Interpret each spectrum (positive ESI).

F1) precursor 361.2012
DOMINANT [70-100%]: 361.200 [C21H29O5+ precursor]
MAJOR [30-70%]: 343.191 [C21H27O4+ loss of H2O]
MINOR [10-30%]: 81.070 [C6H9+]; 105.070 [C8H9+]; 107.086 [C8H11+]; 109.065 [C7H9O+]; 119.086 [C9H11+]; 133.101 [C10H13+]; 159.117 [C12H15+]; 297.185 [C20H25O2+ loss of CH2O2 + H2O]
Assignment: Composition C21H29O5+; not identified further. It comes off at 8.8 min.

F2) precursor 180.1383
DOMINANT [70-100%]: 180.138 [C11H18NO+ precursor]
MINOR [10-30%]: 124.076 [C7H10NO+ loss of C4H8]; 137.084 [C8H11NO+•]
TRACE [0-10%]: 93.070; 110.060 [C6H8NO+ loss of C5H10]; 111.068; 121.065; 136.076; 138.091 [C8H12NO+ loss of C3H6]; 162.100
Assignment: Composition C11H18NO+; not identified further. It comes off at 8.8 min.

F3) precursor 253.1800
DOMINANT [70-100%]: 121.065 [C8H9O+]
MINOR [10-30%]: 95.086 [C7H11+]; 107.086 [C8H11+]; 119.086 [C9H11+]; 133.101 [C10H13+]; 161.060; 175.148 [C13H19+ loss of C2H6O3]; 217.159 [C15H21O+ loss of 2 H2O]; 235.169 [C15H23O2+ loss of H2O]
TRACE [0-10%]: 81.070 [C6H9+]
Assignment: Composition C15H25O3+; not identified further. It comes off at 8.8 min.

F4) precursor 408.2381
DOMINANT [70-100%]: 373.201 [C22H29O5+ loss of H2O + NH3]
MAJOR [30-70%]: 83.049 [C5H7O+]; 133.101 [C10H13+]; 313.180 [C20H25O3+ loss of C2H9NO3]; 327.196 [C21H27O3+ loss of CH7NO3]; 345.207 [C21H29O4+ loss of CH5NO2]; 355.191 [C22H27O4+ loss of 2 H2O + NH3]; 373.163; 391.166; 391.216
Assignment: Ion C22H34NO6+, likely [M+NH4]+ of C22H30O6; structure open. It comes off at 8.9 min.

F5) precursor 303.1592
DOMINANT [70-100%]: 303.160 [C18H23O4+ precursor]
MAJOR [30-70%]: 245.117 [C15H17O3+ loss of C3H6O]
MINOR [10-30%]: 83.086 [C6H11+]; 107.086 [C8H11+]; 201.091 [C13H13O2+]; 202.099 [C13H14O2+•]; 203.107 [C13H15O2+]; 227.107 [C15H15O2+ loss of C3H8O2]; 243.138 [C16H19O2+ loss of C2H4O2]; 261.149 [C16H21O3+ loss of C2H2O]
Assignment: Composition C18H23O4+; not identified further. It comes off at 8.9 min.

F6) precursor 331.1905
DOMINANT [70-100%]: 331.190 [C20H27O4+ precursor]
MAJOR [30-70%]: 313.180 [C20H25O3+ loss of H2O]
MINOR [10-30%]: 93.070 [C7H9+]; 95.086 [C7H11+]; 107.086 [C8H11+]; 119.086 [C9H11+]; 121.101 [C9H13+]; 159.117 [C12H15+]; 271.169 [C18H23O2+ loss of C2H4O2]; 285.185 [C19H25O2+ loss of CH2O2]
Assignment: Composition C20H27O4+; not identified further. It comes off at 8.9 min.

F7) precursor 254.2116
DOMINANT [70-100%]: 254.212 [C15H28NO2+ precursor]
MAJOR [30-70%]: 95.085 [C7H11+]; 208.206 [C14H26N+ loss of CH2O2]
MINOR [10-30%]: 81.070 [C6H9+]; 83.086 [C6H11+]; 107.086 [C8H11+]; 109.101 [C8H13+]; 121.101 [C9H13+]; 135.117 [C10H15+]; 136.076 [C8H10NO+]
Assignment: Composition C15H28NO2+; not identified further. It comes off at 8.9 min.

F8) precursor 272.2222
DOMINANT [70-100%]: 254.212 [C15H28NO2+ loss of H2O]
MINOR [10-30%]: 81.070 [C6H9+]; 95.086 [C7H11+]; 109.101 [C8H13+]; 121.101 [C9H13+]; 135.117 [C10H15+]; 195.138 [C12H19O2+ loss of C3H11NO]; 208.206 [C14H26N+ loss of CH2O2 + H2O]; 236.201 [C15H26NO+ loss of 2 H2O]; 237.185 [C15H25O2+ loss of H2O + NH3]
Assignment: Ion C15H30NO3+, likely [M+H]+ of C15H29NO3; structure open. It comes off at 8.9 min.
Ranked candidates for C15H29NO3 [M+H]+: 15-amino-15-oxopentadecanoic acid, NC(=O)CCCCCCCCCCCCCC(=O)O (in silico) (0.16) | not listed (0.84)

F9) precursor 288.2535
DOMINANT [70-100%]: 88.076 [C4H10NO+]
MAJOR [30-70%]: 106.086 [C4H12NO2+]; 227.201 [C14H27O2+ loss of C2H7NO]; 288.254 [C16H34NO3+ precursor]
TRACE [0-10%]: 85.101 [C6H13+]; 95.086 [C7H11+]; 109.101 [C8H13+]
Assignment: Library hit: Lauryl diethanolamide; C16H33NO3; [M+H]+; CCCCCCCCCCCC(=O)N(CCO)CCO. Chain, branch and double-bond positions are not determined. Belongs to Lipids and lipid-like molecules / Fatty Acyls. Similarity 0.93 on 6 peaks. It comes off at 8.9 min.

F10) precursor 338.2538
DOMINANT [70-100%]: 171.138 [C10H19O2+]
MINOR [10-30%]: 303.159; 321.170
TRACE [0-10%]: 159.117; 174.136; 257.154; 275.164; 285.185; 303.195; 321.207
Assignment: Ion C16H36NO6+, likely [M+NH4]+ of C16H32O6; structure open. Class: Fatty Acyls. It comes off at 9.0 min.
Ranked candidates for C16H32O6 [M+NH4]+: 2-[2-[2-(2-hydroxyethoxy)ethoxy]ethoxy]ethyl octanoate, CCCCCCCC(=O)OCCOCCOCCOCCO (0.27) | not listed (0.73)

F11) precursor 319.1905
DOMINANT [70-100%]: 319.191 [C19H27O4+ precursor]
MAJOR [30-70%]: 95.086 [C7H11+]; 109.101 [C8H13+]; 119.086 [C9H11+]; 121.101 [C9H13+]; 145.101 [C11H13+]; 273.185 [C18H25O2+ loss of CH2O2]; 301.180 [C19H25O3+ loss of H2O]
MINOR [10-30%]: 107.086 [C8H11+]; 157.101 [C12H13+]
Assignment: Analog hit: parthenolide | C=C1C(=O)OC2C1CCC(C)=CCCC1(C)OC21 | [M+H]+ | delta +70.0419 | +C4H6O. Formula C19H26O4, [M+H]+. Treat the relationship as a lead only. It comes off at 9.0 min.

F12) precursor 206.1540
DOMINANT [70-100%]: 133.065 [C9H9O+ loss of C4H11N]; 206.154 [C13H20NO+ precursor]
MINOR [10-30%]: 100.076 [C5H10NO+]
TRACE [0-10%]: 105.070; 119.049 [C8H7O+ loss of C5H13N]; 123.081; 188.116
Assignment: Ion C13H20NO+, likely [M+H]+ of C13H19NO; structure open. Class: Benzene and substituted derivatives. It comes off at 9.0 min.

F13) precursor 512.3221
DOMINANT [70-100%]: 423.254 [C27H35O4+ loss of H11NO4]; 441.264 [C27H37O5+ loss of H9NO3]; 459.278
MAJOR [30-70%]: 405.243; 477.285 [C27H41O7+ loss of H2O + NH3]; 495.298
MINOR [10-30%]: 93.070 [C7H9+]; 107.086 [C8H11+]; 133.101 [C10H13+]; 145.102 [C11H13+]
Assignment: Ion C27H46NO8+, likely [M+NH4]+ of C27H42O8; structure open. It comes off at 9.0 min.

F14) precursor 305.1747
DOMINANT [70-100%]: 305.175 [C18H25O4+ precursor]
MAJOR [30-70%]: 135.080 [C9H11O+]; 145.101 [C11H13+]; 164.079; 245.154 [C16H21O2+ loss of C2H4O2]; 287.165 [C18H23O3+ loss of H2O]; 287.204
MINOR [10-30%]: 107.086 [C8H11+]; 196.105; 259.170 [C17H23O2+ loss of CH2O2]
Assignment: Composition C18H25O4+; not identified further. It comes off at 9.0 min.

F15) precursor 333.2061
DOMINANT [70-100%]: 315.196 [C20H27O3+ loss of H2O]; 333.207 [C20H29O4+ precursor]
MAJOR [30-70%]: 93.070 [C7H9+]; 95.086 [C7H11+]; 107.086 [C8H11+]; 119.086 [C9H11+]; 135.081 [C9H11O+]; 145.101 [C11H13+]; 159.117 [C12H15+]; 297.185 [C20H25O2+ loss of 2 H2O]
Assignment: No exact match. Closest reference: 12,15-dihydroxy-7-methyl-8-oxabicyclo[11.3.0]hexadeca-2,10-dien-9-one, CC1CCCC=CC2CC(O)CC2C(O)C=CC(=O)O1 ([M+H-H2O]+ 263.1642), shifted by +70.0419 (+C4H6O). Ion formula C20H29O4+. Treat the relationship as a lead only. It comes off at 9.0 min.

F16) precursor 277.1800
DOMINANT [70-100%]: 137.060 [C8H9O2+]
MAJOR [30-70%]: 171.138 [C10H19O2+]
MINOR [10-30%]: 81.070 [C6H9+]; 111.044 [C6H7O2+]; 133.101 [C10H13+]; 157.101 [C12H13+]; 161.096 [C11H13O+]; 231.175 [C16H23O+ loss of CH2O2]; 259.169 [C17H23O2+ loss of H2O]; 277.180 [C17H25O3+ precursor]
Assignment: Composition C17H25O3+; not identified further. It comes off at 9.0 min.

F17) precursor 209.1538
DOMINANT [70-100%]: 95.086 [C7H11+]; 107.086 [C8H11+]; 133.101 [C10H13+ loss of C3H8O2]
MAJOR [30-70%]: 81.070 [C6H9+]; 105.070 [C8H9+]; 131.086 [C10H11+ loss of C3H10O2]; 151.112 [C10H15O+ loss of C3H6O]; 173.133 [C13H17+ loss of 2 H2O]; 191.143 [C13H19O+ loss of H2O]
MINOR [10-30%]: 209.154 [C13H21O2+ precursor]
Assignment: Composition C13H21O2+; not identified further. It comes off at 9.0 min.

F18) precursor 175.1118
DOMINANT [70-100%]: 175.112 [C12H15O+ precursor]
MINOR [10-30%]: 133.101 [C10H13+ loss of C2H2O]
TRACE [0-10%]: 91.054 [C7H7+ loss of C5H8O]; 105.070 [C8H9+ loss of C4H6O]; 119.086 [C9H11+ loss of C3H4O]; 142.078 [C11H10+•]; 147.081 [C10H11O+ loss of C2H4]; 147.117 [C11H15+ loss of CO]; 157.101 [C12H13+ loss of H2O]; 160.088 [C11H12O+•]
Assignment: Composition C12H15O+; not identified further. It comes off at 9.1 min.

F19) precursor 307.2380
DOMINANT [70-100%]: 289.228 [C18H29N2O+ loss of H2O]
MAJOR [30-70%]: 233.081; 307.239 [C18H31N2O2+ precursor]
MINOR [10-30%]: 175.076; 261.233 [C17H29N2+ loss of CH2O2]; 289.179
TRACE [0-10%]: 107.086 [C8H11+]; 121.101 [C9H13+]; 145.101 [C11H13+]; 225.044
Assignment: Composition C18H31N2O2+; not identified further. It comes off at 9.1 min.

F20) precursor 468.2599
DOMINANT [70-100%]: 233.154 [C15H21O2+]
MAJOR [30-70%]: 173.133 [C13H17+]
MINOR [10-30%]: 187.148 [C14H19+]
TRACE [0-10%]: 93.070 [C7H9+]; 95.049 [C6H7O+]; 95.086 [C7H11+]; 131.086 [C10H11+]; 145.101 [C11H13+]; 147.117 [C11H15+]; 215.143 [C15H19O+]
Assignment: Ion C24H38NO8+, likely [M+NH4]+ of C24H34O8; structure open. It comes off at 9.1 min.

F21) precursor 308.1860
DOMINANT [70-100%]: 120.081; 193.086 [C11H13O3+]; 291.160 [C17H23O4+ loss of NH3]
MINOR [10-30%]: 99.081 [C6H11O+]; 109.065 [C7H9O+]; 161.060 [C10H9O2+]; 166.087 [C9H12NO2+]; 262.181 [C16H24NO2+ loss of CH2O2]; 273.149 [C17H21O3+ loss of H2O + NH3]; 290.231
Assignment: Composition C17H26NO4+; not identified further. It comes off at 9.1 min.

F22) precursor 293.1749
DOMINANT [70-100%]: 275.165 [C17H23O3+ loss of H2O]; 293.175 [C17H25O4+ precursor]
MAJOR [30-70%]: 95.086 [C7H11+]; 107.086 [C8H11+]; 119.086 [C9H11+]; 145.101 [C11H13+]; 159.117 [C12H15+]; 229.159 [C16H21O+ loss of CH2O2 + H2O]; 247.170 [C16H23O2+ loss of CH2O2]; 275.201
Assignment: Composition C17H25O4+; not identified further. It comes off at 9.1 min.

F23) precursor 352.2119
DOMINANT [70-100%]: 335.186 [C19H27O5+ loss of NH3]
MAJOR [30-70%]: 107.085 [C8H11+]; 257.154 [C17H21O2+ loss of C2H9NO3]; 271.169 [C18H23O2+ loss of CH7NO3]; 285.149 [C18H21O3+ loss of CH9NO2]; 289.180 [C18H25O3+ loss of CH5NO2]; 299.201; 303.159 [C18H23O4+ loss of CH7NO]; 317.175 [C19H25O4+ loss of H2O + NH3]; 317.212
Assignment: Ion C19H30NO5+, likely [M+NH4]+ of C19H26O5; structure open. It comes off at 9.1 min.

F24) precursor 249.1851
DOMINANT [70-100%]: 249.185 [C16H25O2+ precursor]
MINOR [10-30%]: 107.086 [C8H11+]; 133.101 [C10H13+]; 147.117 [C11H15+]; 161.133 [C12H17+ loss of C4H8O2]; 163.148 [C12H19+ loss of C4H6O2]; 189.164 [C14H21+ loss of C2H4O2]; 203.180 [C15H23+ loss of CH2O2]; 213.164 [C16H21+ loss of 2 H2O]; 221.190 [C15H25O+ loss of CO]
Assignment: Composition C16H25O2+; not identified further. It comes off at 9.1 min.

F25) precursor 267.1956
DOMINANT [70-100%]: 249.185 [C16H25O2+ loss of H2O]
MAJOR [30-70%]: 142.123
MINOR [10-30%]: 133.101 [C10H13+]; 147.117 [C11H15+]; 163.148 [C12H19+]; 189.164 [C14H21+ loss of C2H6O3]; 203.180 [C15H23+ loss of CH2O2 + H2O]; 221.190 [C15H25O+ loss of CH2O2]
TRACE [0-10%]: 107.086 [C8H11+]; 161.133 [C12H17+]
Assignment: Ion C16H27O3+, likely [M+H]+ of C16H26O3; structure open. It comes off at 9.1 min.

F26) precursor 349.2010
DOMINANT [70-100%]: 349.201 [C20H29O5+ precursor]
MAJOR [30-70%]: 95.086 [C7H11+]; 107.086 [C8H11+]; 109.101 [C8H13+]; 119.086 [C9H11+]; 121.101 [C9H13+]; 145.101 [C11H13+]; 163.112 [C11H15O+]; 271.170 [C18H23O2+ loss of C2H6O3]; 331.191 [C20H27O4+ loss of H2O]
Assignment: Composition C20H29O5+; not identified further. It comes off at 9.1 min.

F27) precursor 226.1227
DOMINANT [70-100%]: 91.054 [C7H7+]; 180.175
MAJOR [30-70%]: 81.070 [C6H9+]; 95.086 [C7H11+]; 163.148
MINOR [10-30%]: 83.086 [C6H11+]; 97.101; 107.086 [C8H11+]; 121.101 [C9H13+]; 226.124 [C15H16NO+ precursor]
Assignment: Composition C15H16NO+; not identified further. It comes off at 9.2 min.

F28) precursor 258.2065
DOMINANT [70-100%]: 226.180 [C13H24NO2+ loss of CH4O]
MINOR [10-30%]: 81.070 [C6H9+]; 163.148 [C12H19+ loss of C2H9NO3]; 180.175 [C12H22N+ loss of C2H6O3]; 181.159 [C12H21O+ loss of C2H7NO2]; 208.170 [C13H22NO+ loss of CH6O2]
TRACE [0-10%]: 83.086 [C6H11+]; 95.086 [C7H11+]; 107.086 [C8H11+]; 173.133 [C13H17+ loss of CH11NO3]
Assignment: Ion C14H28NO3+, likely [M+H]+ of C14H27NO3; structure open. Class: Fatty Acyls. It comes off at 9.2 min.
Ranked candidates for C14H27NO3 [M+H]+: COC(=O)CCCCCCCCCCCC(N)=O (in silico) (0.09) | 14-amino-14-oxotetradecanoic acid, NC(=O)CCCCCCCCCCCCC(=O)O (in silico) (0.03) | not listed (0.88)

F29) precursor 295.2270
DOMINANT [70-100%]: 277.216 [C18H29O2+ loss of H2O]; 295.227 [C18H31O3+ precursor]
MAJOR [30-70%]: 81.070 [C6H9+]; 93.070 [C7H9+]; 95.086 [C7H11+]; 105.070 [C8H9+]; 107.086 [C8H11+]; 121.101 [C9H13+]; 131.086 [C10H11+]; 149.096 [C10H13O+]
Assignment: Composition C18H31O3+; not identified further. It comes off at 9.2 min.

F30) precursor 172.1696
DOMINANT [70-100%]: 172.170 [C10H22NO+ precursor]
MINOR [10-30%]: 88.076 [C4H10NO+ loss of C6H12]; 102.091 [C5H12NO+ loss of C5H10]
TRACE [0-10%]: 100.112 [C6H14N+ loss of C4H8O]; 101.116; 109.101 [C8H13+ loss of C2H9NO]; 112.076; 116.107 [C6H14NO+ loss of C4H8]; 130.967; 148.977
Assignment: Ion C10H22NO+, likely [M+H]+ of C10H21NO; structure open. It comes off at 9.2 min.
Ranked candidates for C10H21NO [M+H]+: Decanamide, CCCCCCCCCC(N)=O (0.12) | N,N-Dimethyloctanamide, CCCCCCCC(=O)N(C)C (0.07) | not listed (0.81)

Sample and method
Source given for the study: environmental samples
Instrument: Q Exactive
Study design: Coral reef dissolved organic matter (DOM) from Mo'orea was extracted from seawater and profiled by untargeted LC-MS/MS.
Setting: coral reef, Mo'orea
Method: Q Exactive LC-MS/MS, PPL extract
Material: seawater DOM (PPL extract)
Dataset: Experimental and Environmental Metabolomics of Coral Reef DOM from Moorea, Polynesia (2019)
